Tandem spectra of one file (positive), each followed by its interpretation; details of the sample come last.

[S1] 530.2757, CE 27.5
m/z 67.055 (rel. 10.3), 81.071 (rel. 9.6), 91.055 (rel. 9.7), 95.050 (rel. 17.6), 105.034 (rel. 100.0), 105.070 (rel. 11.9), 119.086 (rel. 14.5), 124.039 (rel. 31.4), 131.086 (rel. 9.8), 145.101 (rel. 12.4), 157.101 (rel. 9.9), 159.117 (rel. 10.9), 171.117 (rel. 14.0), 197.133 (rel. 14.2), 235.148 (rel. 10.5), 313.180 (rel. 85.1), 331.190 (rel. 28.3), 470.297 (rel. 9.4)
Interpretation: Ion formula C29H40NO8+; adduct and structure open. Estimated probability 1.00.

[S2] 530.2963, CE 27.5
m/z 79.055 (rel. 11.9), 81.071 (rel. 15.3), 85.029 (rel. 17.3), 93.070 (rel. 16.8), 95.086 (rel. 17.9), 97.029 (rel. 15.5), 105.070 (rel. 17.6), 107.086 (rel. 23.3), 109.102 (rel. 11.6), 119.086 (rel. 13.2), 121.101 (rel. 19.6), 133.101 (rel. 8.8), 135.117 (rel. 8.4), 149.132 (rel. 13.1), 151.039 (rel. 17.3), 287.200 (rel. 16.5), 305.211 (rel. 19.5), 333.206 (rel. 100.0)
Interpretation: C26H44NO10+; most likely C26H40O10 as [M+NH4]+. No structure assigned. Estimated probability 0.99.

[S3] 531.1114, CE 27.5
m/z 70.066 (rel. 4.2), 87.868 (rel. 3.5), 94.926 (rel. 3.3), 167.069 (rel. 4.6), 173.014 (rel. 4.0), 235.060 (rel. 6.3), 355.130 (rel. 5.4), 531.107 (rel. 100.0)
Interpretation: Unassigned.

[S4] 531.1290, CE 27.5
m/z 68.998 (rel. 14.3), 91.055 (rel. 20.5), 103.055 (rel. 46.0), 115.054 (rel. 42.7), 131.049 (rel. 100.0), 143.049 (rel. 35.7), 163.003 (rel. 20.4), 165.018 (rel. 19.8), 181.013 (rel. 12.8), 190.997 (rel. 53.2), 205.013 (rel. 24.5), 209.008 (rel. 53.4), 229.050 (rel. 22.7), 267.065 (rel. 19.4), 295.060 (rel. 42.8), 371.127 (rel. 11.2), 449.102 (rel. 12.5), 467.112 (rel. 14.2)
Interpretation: C29H23O10+; most likely C29H22O10 as [M+H]+. No structure assigned. Estimated probability 0.97.

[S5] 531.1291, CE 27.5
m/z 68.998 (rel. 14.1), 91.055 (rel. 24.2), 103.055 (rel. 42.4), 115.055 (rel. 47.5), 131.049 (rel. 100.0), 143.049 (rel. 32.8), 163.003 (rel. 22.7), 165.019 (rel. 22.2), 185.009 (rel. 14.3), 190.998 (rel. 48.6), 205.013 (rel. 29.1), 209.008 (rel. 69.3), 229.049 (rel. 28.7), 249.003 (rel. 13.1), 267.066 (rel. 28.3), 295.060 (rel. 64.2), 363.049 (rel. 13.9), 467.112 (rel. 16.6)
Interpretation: C29H23O10+; most likely C29H22O10 as [M+H]+. No structure assigned. Estimated probability 0.97.

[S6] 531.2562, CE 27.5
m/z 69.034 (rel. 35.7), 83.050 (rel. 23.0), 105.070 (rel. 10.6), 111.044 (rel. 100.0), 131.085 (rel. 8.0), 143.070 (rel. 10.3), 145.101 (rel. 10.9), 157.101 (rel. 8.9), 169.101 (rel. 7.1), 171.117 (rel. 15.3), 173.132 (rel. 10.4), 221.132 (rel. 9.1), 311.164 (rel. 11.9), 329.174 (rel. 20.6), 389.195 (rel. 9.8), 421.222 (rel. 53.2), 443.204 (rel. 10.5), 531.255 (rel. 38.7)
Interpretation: C27H40NaO9+; most likely C27H40O9 as [M+Na]+. No structure assigned. Estimated probability 1.00.

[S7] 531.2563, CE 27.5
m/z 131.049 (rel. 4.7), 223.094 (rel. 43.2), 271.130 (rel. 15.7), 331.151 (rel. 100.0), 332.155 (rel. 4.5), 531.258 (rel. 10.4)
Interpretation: C27H40NaO9+; most likely C27H40O9 as [M+Na]+. No structure assigned. Class: Prenol lipids. Estimated probability 0.99.

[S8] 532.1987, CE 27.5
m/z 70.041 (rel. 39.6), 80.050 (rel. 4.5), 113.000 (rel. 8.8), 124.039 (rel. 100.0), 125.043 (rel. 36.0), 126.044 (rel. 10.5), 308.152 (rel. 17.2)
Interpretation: No confident match or formula.

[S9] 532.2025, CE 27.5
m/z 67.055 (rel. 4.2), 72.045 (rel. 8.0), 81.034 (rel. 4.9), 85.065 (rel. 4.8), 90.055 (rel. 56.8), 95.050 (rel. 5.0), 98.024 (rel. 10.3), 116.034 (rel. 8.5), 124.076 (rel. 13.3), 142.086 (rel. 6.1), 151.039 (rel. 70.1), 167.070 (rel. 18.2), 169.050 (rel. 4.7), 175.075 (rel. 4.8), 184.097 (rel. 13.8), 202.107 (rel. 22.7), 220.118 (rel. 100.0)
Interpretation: Ion formula C23H34NO13+; adduct and structure open. Estimated probability 0.99.

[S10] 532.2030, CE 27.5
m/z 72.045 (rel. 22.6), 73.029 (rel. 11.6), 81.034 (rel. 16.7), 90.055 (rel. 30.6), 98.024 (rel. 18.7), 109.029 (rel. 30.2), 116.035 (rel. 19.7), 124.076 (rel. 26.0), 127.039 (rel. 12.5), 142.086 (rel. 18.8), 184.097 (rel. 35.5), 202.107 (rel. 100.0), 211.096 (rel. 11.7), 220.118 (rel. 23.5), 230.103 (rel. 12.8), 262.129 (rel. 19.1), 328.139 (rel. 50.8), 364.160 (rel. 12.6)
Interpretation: C23H34NO13+; most likely C23H33NO13 as [M+H]+. No structure assigned. Estimated probability 0.95.
Structure candidates for C23H33NO13 [M+H]+, most likely first: COc1cc(C(=O)O)ccc1OC1OC(COC(=O)CCNC(=O)C(O)C(C)(C)CO)C(O)C(O)C1O (in silico), p=0.18 | other, p=0.82

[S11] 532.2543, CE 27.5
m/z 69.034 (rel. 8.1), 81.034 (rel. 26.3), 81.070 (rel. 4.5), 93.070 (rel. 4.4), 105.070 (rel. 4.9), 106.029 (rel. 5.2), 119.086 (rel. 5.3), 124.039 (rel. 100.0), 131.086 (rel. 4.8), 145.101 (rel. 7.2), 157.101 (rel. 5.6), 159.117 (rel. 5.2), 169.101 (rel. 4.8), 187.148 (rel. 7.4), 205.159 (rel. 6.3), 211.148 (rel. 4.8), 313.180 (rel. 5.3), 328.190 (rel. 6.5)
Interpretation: C28H38NO9+; most likely C28H37NO9 as [M+H]+. No structure assigned. Estimated probability 0.95.

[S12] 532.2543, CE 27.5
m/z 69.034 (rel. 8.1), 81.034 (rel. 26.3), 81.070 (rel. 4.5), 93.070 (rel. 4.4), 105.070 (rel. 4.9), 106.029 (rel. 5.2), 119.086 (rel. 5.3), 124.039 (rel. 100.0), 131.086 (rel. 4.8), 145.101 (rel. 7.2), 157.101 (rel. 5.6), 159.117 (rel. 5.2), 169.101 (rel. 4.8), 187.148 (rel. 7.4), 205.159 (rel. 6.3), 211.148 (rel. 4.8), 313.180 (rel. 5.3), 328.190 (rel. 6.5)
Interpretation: C28H38NO9+; most likely C28H37NO9 as [M+H]+. No structure assigned. Estimated probability 0.95.

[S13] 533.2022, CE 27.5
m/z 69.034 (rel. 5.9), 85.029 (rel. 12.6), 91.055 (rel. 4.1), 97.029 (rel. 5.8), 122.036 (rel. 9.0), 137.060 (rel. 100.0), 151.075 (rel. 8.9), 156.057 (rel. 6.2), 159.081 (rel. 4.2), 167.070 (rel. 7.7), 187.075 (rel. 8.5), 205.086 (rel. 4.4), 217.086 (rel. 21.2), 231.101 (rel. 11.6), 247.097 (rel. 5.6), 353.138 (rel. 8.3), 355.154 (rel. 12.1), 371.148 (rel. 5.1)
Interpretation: Ion formula C27H33O11+; adduct and structure open. Estimated probability 0.99.

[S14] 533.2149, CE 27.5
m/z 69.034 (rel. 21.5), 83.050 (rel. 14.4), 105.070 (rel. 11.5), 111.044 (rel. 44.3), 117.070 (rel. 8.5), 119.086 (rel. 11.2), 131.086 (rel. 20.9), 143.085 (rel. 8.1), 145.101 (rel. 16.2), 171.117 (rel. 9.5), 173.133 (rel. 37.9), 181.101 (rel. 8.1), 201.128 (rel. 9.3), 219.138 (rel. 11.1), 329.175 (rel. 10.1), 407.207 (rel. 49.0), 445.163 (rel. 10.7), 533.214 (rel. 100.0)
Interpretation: C26H38KO9+; most likely C26H38O9 as [M+K]+. No structure assigned. Estimated probability 0.99.
Structure candidates for C26H38O9 [M+K]+, most likely first: CC(=O)OC1CC(C)C(C)(C2CC3CC(O)OC3O2)C2CC3CC4(CO4)C12C(OC(=O)C(C)C)O3, p=0.10 | other, p=0.90

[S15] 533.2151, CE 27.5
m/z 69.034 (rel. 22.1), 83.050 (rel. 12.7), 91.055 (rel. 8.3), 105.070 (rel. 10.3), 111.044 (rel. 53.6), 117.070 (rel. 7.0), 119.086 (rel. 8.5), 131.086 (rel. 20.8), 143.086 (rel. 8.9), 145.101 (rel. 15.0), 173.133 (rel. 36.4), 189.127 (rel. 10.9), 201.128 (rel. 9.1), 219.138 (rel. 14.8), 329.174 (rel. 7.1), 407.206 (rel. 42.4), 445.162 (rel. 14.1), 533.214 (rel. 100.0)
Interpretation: C26H38KO9+; most likely C26H38O9 as [M+K]+. No structure assigned. Estimated probability 0.99.
Structure candidates for C26H38O9 [M+K]+, most likely first: CC(=O)OC1CC(C)C(C)(C2CC3CC(O)OC3O2)C2CC3CC4(CO4)C12C(OC(=O)C(C)C)O3, p=0.10 | other, p=0.90

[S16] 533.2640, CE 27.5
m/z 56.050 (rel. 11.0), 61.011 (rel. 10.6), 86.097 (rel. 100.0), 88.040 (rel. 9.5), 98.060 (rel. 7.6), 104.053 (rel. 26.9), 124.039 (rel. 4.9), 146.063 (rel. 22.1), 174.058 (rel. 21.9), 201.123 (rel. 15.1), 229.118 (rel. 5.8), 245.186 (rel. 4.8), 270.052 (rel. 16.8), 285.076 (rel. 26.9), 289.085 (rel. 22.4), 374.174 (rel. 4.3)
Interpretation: C23H41N4O8S+; most likely C23H40N4O8S as [M+H]+. No structure assigned. Estimated probability 0.97.

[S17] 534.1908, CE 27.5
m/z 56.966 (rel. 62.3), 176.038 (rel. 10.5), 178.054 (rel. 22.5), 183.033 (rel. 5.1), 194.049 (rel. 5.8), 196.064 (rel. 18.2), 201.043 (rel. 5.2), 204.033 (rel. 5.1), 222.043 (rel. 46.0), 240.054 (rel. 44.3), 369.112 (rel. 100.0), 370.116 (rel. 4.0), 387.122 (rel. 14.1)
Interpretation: Not annotated.

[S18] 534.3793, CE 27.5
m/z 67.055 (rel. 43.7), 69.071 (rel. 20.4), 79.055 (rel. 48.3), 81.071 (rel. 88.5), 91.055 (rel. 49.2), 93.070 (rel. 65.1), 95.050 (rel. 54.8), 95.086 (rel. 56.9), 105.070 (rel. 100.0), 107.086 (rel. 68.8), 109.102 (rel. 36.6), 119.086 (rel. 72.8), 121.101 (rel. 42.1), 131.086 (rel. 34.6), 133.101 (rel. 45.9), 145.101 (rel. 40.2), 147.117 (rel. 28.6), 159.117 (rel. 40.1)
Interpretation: C31H52NO6+; most likely C31H48O6 as [M+NH4]+. No structure assigned. Estimated probability 0.96.

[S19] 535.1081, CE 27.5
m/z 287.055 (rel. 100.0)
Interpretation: Ion formula C24H23O14+; adduct and structure open. Estimated probability 1.00.

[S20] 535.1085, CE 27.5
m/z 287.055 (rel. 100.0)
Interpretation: Ion formula C24H23O14+; adduct and structure open. Estimated probability 1.00.

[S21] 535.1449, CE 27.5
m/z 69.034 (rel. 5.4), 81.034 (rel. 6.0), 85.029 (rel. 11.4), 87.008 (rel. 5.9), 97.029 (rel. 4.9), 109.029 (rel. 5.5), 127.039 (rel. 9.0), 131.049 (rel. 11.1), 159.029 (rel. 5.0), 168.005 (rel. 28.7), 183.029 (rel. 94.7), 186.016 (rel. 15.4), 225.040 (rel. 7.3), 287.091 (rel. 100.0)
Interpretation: Ion formula C25H27O13+; adduct and structure open. Estimated probability 1.00.

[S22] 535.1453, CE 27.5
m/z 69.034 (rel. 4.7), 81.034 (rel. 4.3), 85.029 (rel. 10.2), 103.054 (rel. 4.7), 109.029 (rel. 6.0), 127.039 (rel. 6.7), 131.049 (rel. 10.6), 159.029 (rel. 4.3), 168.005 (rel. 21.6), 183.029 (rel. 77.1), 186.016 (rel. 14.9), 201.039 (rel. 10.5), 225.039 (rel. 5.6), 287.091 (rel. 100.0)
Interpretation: C25H27O13+; most likely C25H26O13 as [M+H]+. No structure assigned. Class: Flavonoids. Estimated probability 1.00.

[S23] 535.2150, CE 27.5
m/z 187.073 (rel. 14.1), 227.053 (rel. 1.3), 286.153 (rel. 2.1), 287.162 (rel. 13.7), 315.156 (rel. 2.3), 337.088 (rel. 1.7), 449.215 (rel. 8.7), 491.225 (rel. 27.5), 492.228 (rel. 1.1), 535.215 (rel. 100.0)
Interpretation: C25H36NaO11+; most likely C25H36O11 as [M+Na]+. No structure assigned. Estimated probability 0.96.

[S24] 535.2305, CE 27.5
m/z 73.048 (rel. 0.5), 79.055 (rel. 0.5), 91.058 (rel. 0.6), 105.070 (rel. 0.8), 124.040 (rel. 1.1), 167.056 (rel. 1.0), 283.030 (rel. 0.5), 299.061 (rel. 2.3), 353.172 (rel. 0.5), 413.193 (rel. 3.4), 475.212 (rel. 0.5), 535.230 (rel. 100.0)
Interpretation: Ion formula C29H36NaO8+; adduct and structure open. Estimated probability 0.96.
Structure candidates for C29H36O8 [M+Na]+, most likely first: CC(=O)OC1C(O)C2=C(C)C(=O)CC(C(OC(=O)c3ccccc3)C3C1(C)CCC1OCC13O)C2(C)C, p=0.14 | CC(=O)OC1C2=C(C)C(=O)CC(C(OC(=O)c3ccccc3)C3C(C)(CCC4OCC43O)C1O)C2(C)C, p=0.10 | CC(=O)OCC12C(OC(=O)c3ccccc3)CC(C)(O)C(C)(CCC3=CC(=O)OC3)C1CCCC21CO1, p=0.07 | other, p=0.69

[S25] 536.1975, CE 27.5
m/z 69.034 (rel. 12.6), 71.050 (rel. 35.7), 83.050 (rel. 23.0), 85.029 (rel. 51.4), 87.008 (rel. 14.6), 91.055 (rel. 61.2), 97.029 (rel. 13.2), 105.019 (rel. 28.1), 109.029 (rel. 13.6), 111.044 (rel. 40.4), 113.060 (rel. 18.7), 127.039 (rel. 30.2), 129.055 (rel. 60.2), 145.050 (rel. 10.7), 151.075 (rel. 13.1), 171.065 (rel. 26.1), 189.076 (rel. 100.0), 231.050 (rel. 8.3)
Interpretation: C22H34NO14+; most likely C22H30O14 as [M+NH4]+. No structure assigned. Estimated probability 0.93.

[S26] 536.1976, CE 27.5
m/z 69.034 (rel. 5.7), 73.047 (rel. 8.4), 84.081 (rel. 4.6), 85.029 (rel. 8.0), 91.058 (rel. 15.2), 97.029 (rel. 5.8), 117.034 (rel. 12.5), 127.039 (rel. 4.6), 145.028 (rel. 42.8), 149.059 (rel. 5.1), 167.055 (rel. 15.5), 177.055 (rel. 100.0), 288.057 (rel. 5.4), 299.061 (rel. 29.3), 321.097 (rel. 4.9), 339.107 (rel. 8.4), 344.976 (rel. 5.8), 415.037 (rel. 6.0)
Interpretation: [M+NH4]+ of C22H30O14. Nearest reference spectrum Arillatose B, COc1cc(C=CC(=O)OCC2OC(OC3(CO)OC(CO)C(O)C3O)C(O)C(O)C2O)ccc1O; the fit is partial, so an isomer is as likely.

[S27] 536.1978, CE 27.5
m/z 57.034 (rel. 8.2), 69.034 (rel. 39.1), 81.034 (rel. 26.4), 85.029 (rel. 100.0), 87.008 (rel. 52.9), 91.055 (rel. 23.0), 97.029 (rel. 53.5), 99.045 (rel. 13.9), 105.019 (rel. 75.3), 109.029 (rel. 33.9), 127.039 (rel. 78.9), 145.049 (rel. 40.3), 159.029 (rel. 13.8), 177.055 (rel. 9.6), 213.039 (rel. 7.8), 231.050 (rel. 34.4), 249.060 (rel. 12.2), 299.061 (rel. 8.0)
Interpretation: C22H34NO14+; most likely C22H30O14 as [M+NH4]+. No structure assigned. Estimated probability 0.97.

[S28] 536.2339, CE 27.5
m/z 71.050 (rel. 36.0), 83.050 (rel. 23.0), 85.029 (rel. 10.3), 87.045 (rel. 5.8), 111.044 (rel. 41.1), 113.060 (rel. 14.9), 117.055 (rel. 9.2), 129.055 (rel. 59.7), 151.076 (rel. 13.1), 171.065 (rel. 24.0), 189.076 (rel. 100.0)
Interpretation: C23H38NO13+; most likely C23H34O13 as [M+NH4]+. No structure assigned. Estimated probability 0.99.

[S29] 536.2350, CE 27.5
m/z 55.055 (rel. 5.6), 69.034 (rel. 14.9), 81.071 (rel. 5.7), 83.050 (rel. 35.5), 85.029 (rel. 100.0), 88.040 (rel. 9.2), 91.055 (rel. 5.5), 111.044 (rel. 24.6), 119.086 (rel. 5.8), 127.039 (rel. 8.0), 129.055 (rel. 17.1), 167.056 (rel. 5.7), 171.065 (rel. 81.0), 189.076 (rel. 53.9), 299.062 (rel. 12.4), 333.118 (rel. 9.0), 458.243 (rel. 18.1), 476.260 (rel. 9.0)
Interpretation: C23H38NO13+; most likely C23H34O13 as [M+NH4]+. No structure assigned. Estimated probability 0.95.

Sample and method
Species named by the depositors: Scutellaria barbata
Instrument: Q Exactive
Dataset: Reference metabolome of Scutellaria barbata, several tissues, redundant spectra removed
